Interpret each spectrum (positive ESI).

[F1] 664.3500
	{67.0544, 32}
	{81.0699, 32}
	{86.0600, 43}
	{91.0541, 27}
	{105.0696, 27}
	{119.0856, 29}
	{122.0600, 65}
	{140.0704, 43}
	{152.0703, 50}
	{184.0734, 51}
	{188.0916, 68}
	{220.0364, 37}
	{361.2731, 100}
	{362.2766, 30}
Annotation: Fragments: 361.2731 C23H37O3+, 188.0916 C8H14NO4+. Ion C31H55NO12P+, likely [M+H]+ of C31H54NO12P; structure open. Retention 4.9 min.
Chance of each structure for C31H54NO12P [M+H]+: CCCCCC=CCC=CCC=CCC=CCCCC(=O)OC(CO)COP(=O)(O)OCCNCC1(O)OCC(O)C(O)C1O (in silico): 0.14; CCCCCC=CCC=CCC=CCC=CCCCC(=O)OCC(O)COP(=O)(O)OCCNCC1(O)OCC(O)C(O)C1O (in silico): 0.08; other: 0.78

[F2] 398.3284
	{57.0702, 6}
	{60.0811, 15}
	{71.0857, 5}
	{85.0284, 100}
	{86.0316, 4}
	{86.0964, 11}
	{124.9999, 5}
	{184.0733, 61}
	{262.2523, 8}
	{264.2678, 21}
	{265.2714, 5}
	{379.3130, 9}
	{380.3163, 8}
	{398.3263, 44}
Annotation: Main product ions: 380.3163 C23H42NO3+, 264.2678 C18H34N+, 262.2523 C18H32N+, 86.0964 C5H12N+, 85.0284 C4H5O2+, 60.0811 C3H10N+. Lipid: CAR 16:1 (C23H43NO4, [M+H]+). Retention 5.0 min.

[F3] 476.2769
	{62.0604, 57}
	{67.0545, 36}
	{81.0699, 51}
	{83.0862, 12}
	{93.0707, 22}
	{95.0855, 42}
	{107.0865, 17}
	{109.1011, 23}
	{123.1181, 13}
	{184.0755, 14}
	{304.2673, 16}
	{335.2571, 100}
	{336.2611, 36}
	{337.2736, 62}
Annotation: Assigned ions: 337.2736 C21H37O3+, 335.2571 C21H35O3+, 81.0699 C6H9+, 62.0604 C2H8NO+. Ion formula C23H43NO7P+; adduct and structure open. Likely class: Glycerophospholipids. Retention 4.9 min.

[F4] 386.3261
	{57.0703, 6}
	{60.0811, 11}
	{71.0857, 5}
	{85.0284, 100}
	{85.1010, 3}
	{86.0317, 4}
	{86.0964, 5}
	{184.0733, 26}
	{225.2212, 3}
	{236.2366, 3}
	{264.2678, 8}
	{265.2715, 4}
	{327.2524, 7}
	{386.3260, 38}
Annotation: Assigned ions: 264.2678 C18H34N+, 85.0284 C4H5O2+, 60.0811 C3H10N+. CAR 15:0, C22H43NO4, [M+H]+; acylcarnitine by its class-specific fragments. Retention 5.0 min.

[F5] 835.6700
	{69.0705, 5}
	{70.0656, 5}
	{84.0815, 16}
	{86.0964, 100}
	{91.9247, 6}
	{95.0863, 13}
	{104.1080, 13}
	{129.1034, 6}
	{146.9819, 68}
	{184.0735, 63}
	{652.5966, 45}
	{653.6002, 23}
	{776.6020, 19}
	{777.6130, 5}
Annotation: Ion C47H93N2NaO6P+, likely [M+Na]+ of C47H93N2O6P; structure open. Likely class: Sphingolipids. Retention 4.9 min.

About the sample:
Source: Homo sapiens
MS platform: Q Exactive
Preparation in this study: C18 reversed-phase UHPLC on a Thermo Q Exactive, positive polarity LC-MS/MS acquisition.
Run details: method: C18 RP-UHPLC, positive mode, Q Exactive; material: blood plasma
Title: ONR HumanStudy
Accession: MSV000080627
